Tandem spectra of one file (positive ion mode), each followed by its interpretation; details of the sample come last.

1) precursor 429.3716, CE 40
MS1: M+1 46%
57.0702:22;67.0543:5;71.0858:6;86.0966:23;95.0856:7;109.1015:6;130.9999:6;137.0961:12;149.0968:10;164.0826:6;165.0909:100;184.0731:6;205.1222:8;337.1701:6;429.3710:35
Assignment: Level 4: C29H49O2+. Elutes at 14.1 min.
Peaks: 57.0702: C4H9+; 67.0543: C5H7+; 71.0858: C5H11+; 95.0856: C7H11+; 109.1015: C8H13+; 137.0961: C9H13O+; 149.0968: C10H13O+; 165.0909: C10H13O2+; 205.1222: C13H17O2+; 429.3710: C29H49O2+ (precursor)

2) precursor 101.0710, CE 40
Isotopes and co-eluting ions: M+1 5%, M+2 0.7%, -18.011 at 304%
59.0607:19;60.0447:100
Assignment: Composition C4H9N2O+; not identified further. Elutes at 14.1 min.
Peaks: 59.0607: C2H7N2+ (loss of C2H2O); 60.0447: C2H6NO+ (loss of C2H3N)

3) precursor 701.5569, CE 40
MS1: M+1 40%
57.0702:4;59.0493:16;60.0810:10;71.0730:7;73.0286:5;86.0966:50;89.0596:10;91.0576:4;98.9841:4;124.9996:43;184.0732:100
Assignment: sphingomyelin; SM 34:2;O2; C39H77N2O6P; [M+H]+. Elutes at 14.2 min.
Peaks: 59.0493: C3H7O+; 60.0810: C3H10N+; 73.0286: C3H5O2+; 86.0966: C5H12N+; 124.9996: C2H6O4P+; 184.0732: C5H15NO4P+

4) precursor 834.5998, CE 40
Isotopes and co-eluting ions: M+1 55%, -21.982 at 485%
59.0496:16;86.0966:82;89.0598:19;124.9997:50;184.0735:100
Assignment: Ion C48H85NO8P+, likely [M+H]+ of C48H84NO8P; structure open. Elutes at 14.2 min.
Peaks: 59.0496: C3H7O+; 86.0966: C5H12N+; 124.9997: C2H6O4P+; 184.0735: C5H15NO4P+

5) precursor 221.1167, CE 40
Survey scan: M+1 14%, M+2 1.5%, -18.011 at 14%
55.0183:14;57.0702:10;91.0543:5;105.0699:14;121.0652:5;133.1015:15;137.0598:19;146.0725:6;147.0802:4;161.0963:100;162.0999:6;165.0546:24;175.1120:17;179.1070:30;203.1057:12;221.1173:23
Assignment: Composition C13H17O3+; not identified further. Elutes at 14.2 min.
Peaks: 55.0183: C3H3O+; 57.0702: C4H9+; 91.0543: C7H7+; 105.0699: C8H9+; 121.0652: C8H9O+; 133.1015: C10H13+ (loss of C3H4O3); 137.0598: C8H9O2+ (loss of C5H8O); 147.0802: C10H11O+ (loss of C3H6O2); 161.0963: C11H13O+ (loss of C2H4O2); 165.0546: C9H9O3+ (loss of C4H8); 175.1120: C12H15O+ (loss of CH2O2); 179.1070: C11H15O2+ (loss of C2H2O); 203.1057: C13H15O2+ (loss of H2O); 221.1173: C13H17O3+ (precursor)

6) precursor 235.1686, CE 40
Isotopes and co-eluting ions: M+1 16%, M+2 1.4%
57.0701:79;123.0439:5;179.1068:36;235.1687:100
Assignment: Composition C15H23O2+; not identified further. Elutes at 14.2 min.
Peaks: 57.0701: C4H9+; 123.0439: C7H7O2+; 179.1068: C11H15O2+ (loss of C4H8); 235.1687: C15H23O2+ (precursor)

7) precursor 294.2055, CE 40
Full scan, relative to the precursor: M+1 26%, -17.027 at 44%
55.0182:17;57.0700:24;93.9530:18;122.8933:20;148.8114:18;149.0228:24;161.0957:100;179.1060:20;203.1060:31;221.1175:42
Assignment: Ion C17H28NO3+, likely [M+NH4]+ of C17H24O3; structure open. Elutes at 14.2 min.
Peaks: 55.0182: C3H3O+; 57.0700: C4H9+; 149.0228: C8H5O3+; 161.0957: C11H13O+; 179.1060: C11H15O2+; 221.1175: C13H17O3+ (loss of C4H11N)

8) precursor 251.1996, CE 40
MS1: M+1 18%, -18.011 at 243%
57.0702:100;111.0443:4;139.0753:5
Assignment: Composition C16H27O2+; not identified further. Elutes at 14.3 min.
Peaks: 57.0702: C4H9+; 139.0753: C8H11O2+

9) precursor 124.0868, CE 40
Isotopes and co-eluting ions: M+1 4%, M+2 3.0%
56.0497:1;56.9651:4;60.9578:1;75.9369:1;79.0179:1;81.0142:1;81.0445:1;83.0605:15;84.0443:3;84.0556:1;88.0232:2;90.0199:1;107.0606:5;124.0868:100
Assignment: Composition C6H10N3+; not identified further. Elutes at 14.3 min.
Peaks: 56.0497: C3H6N+ (loss of C3H4N2); 81.0445: C4H5N2+ (loss of C2H5N); 83.0605: C4H7N2+ (loss of C2H3N); 84.0556: C3H6N3+ (loss of C3H4); 107.0606: C6H7N2+ (loss of NH3); 124.0868: C6H10N3+ (precursor)

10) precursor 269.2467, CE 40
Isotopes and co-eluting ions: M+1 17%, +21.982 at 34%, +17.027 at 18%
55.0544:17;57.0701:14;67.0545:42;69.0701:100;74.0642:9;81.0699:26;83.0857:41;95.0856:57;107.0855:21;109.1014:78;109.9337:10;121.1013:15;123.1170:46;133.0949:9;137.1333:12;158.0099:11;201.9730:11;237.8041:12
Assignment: Composition C17H33O2+; not identified further. Elutes at 14.3 min.
Peaks: 55.0544: C4H7+; 57.0701: C4H9+; 67.0545: C5H7+; 69.0701: C5H9+; 81.0699: C6H9+; 83.0857: C6H11+; 95.0856: C7H11+; 107.0855: C8H11+; 109.1014: C8H13+; 121.1013: C9H13+; 123.1170: C9H15+; 137.1333: C10H17+

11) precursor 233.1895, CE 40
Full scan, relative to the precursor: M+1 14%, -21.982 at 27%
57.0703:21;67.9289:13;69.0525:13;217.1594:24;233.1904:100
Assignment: Composition C16H25O+; not identified further. Elutes at 14.3 min.
Peaks: 57.0703: C4H9+; 217.1594: C15H21O+ (loss of CH4); 233.1904: C16H25O+ (precursor)

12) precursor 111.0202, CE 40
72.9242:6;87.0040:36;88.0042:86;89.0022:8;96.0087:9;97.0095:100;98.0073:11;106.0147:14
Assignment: Unassigned. Elutes at 14.4 min.

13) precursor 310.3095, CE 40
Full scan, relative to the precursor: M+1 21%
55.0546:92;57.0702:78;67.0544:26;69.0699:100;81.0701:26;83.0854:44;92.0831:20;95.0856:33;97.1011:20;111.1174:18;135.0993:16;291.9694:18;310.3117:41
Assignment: Composition C20H40NO+; not identified further. Elutes at 14.4 min.
Peaks: 55.0546: C4H7+; 57.0702: C4H9+; 67.0544: C5H7+; 69.0699: C5H9+; 81.0701: C6H9+; 83.0854: C6H11+; 95.0856: C7H11+; 97.1011: C7H13+; 111.1174: C8H15+; 310.3117: C20H40NO+ (precursor)

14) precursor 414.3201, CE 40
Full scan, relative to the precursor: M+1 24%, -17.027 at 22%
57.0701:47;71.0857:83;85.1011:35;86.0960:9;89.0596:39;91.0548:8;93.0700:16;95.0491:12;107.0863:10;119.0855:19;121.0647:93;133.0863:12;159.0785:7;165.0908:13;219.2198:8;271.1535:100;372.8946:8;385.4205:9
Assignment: Composition C23H44NO5+; not identified further. Elutes at 14.4 min.
Peaks: 57.0701: C4H9+; 71.0857: C5H11+; 85.1011: C6H13+; 91.0548: C7H7+; 93.0700: C7H9+; 95.0491: C6H7O+; 107.0863: C8H11+; 119.0855: C9H11+; 121.0647: C8H9O+; 165.0908: C10H13O2+; 271.1535: C14H23O5+

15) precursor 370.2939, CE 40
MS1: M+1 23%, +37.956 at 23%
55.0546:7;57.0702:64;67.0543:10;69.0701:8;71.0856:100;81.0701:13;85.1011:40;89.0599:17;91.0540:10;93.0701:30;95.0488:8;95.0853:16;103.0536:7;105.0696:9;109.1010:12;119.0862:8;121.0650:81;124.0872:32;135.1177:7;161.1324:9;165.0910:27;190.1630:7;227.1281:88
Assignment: Ion C21H40NO4+, likely [M+NH4]+ of C21H36O4; structure open. Elutes at 14.5 min.
Peaks: 55.0546: C4H7+; 57.0702: C4H9+; 67.0543: C5H7+; 69.0701: C5H9+; 71.0856: C5H11+; 81.0701: C6H9+; 85.1011: C6H13+; 91.0540: C7H7+; 93.0701: C7H9+; 95.0488: C6H7O+; 95.0853: C7H11+; 103.0536: C8H7+; 105.0696: C8H9+; 109.1010: C8H13+; 119.0862: C9H11+; 121.0650: C8H9O+; 135.1177: C10H15+; 161.1324: C12H17+; 165.0910: C10H13O2+; 227.1281: C12H19O4+
Candidates for C21H36O4 [M+NH4]+, with the chance of each: 2-[2-[2-(4-nonylphenoxy)ethoxy]ethoxy]ethanol, CCCCCCCCCc1ccc(OCCOCCOCCO)cc1 (0.06); CCCCCCC(C)(C)c1ccc(OCCOCCOCCO)cc1 (0.04); none of these (0.90)

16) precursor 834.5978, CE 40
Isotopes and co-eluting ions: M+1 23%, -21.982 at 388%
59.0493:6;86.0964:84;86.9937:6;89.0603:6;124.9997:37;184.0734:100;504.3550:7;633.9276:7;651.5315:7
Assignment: [M+H]+ of PC 40:6, C48H84NO8P. Elutes at 14.5 min.
Peaks: 59.0493: C3H7O+; 86.0964: C5H12N+; 124.9997: C2H6O4P+; 184.0734: C5H15NO4P+; 651.5315: C36H76O7P+

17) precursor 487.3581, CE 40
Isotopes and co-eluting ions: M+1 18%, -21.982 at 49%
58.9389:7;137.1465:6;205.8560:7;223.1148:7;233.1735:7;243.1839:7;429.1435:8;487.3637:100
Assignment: Unknown. Elutes at 14.5 min.

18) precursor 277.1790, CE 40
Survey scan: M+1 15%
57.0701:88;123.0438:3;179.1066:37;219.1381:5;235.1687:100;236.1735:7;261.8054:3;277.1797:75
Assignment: Composition C17H25O3+; not identified further. Elutes at 14.5 min.
Peaks: 57.0701: C4H9+; 179.1066: C11H15O2+ (loss of C6H10O); 219.1381: C14H19O2+ (loss of C3H6O); 235.1687: C15H23O2+ (loss of C2H2O); 277.1797: C17H25O3+ (precursor)

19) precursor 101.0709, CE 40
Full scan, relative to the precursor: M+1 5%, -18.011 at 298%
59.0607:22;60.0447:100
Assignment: Composition C4H9N2O+; not identified further. Elutes at 14.6 min.
Peaks: 59.0607: C2H7N2+ (loss of C2H2O); 60.0447: C2H6NO+ (loss of C2H3N)

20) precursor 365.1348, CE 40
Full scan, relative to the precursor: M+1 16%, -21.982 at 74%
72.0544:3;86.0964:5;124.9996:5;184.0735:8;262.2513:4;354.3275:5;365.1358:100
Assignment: No confident match or formula. Elutes at 14.6 min.

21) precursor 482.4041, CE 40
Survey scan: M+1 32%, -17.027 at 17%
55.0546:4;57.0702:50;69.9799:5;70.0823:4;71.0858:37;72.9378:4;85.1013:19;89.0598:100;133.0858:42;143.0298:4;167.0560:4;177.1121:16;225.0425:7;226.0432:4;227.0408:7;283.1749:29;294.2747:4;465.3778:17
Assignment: Ion C25H56NO7+, likely [M+NH4]+ of C25H52O7; structure open. Elutes at 14.7 min.
Peaks: 55.0546: C4H7+; 57.0702: C4H9+; 71.0858: C5H11+; 85.1013: C6H13+; 283.1749: C12H27O7+; 465.3778: C25H53O7+ (loss of NH3)
Candidates for C25H52O7 [M+NH4]+, with the chance of each: CCCCCCCCCCCCCOCCOCCOCCOCCOCCOCCO (0.30); CC(C)CCCCCCCCCCOCCOCCOCCOCCOCCOCCO (0.11); none of these (0.59)

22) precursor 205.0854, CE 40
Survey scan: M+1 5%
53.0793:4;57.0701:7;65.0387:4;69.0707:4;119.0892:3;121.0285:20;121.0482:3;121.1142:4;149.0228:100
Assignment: Composition C12H13O3+; not identified further. Elutes at 14.7 min.
Peaks: 57.0701: C4H9+; 121.0285: C7H5O2+ (loss of C5H8O); 149.0228: C8H5O3+ (loss of C4H8)

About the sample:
Species: Canis lupus familiaris
MS platform: Thermo Q Exactive Orbitrap
This injection: material: serum; chromatography: Reversed phase; ACE Excel 2 C18-PFP (100 x 2.1mm, 2um)
Dataset: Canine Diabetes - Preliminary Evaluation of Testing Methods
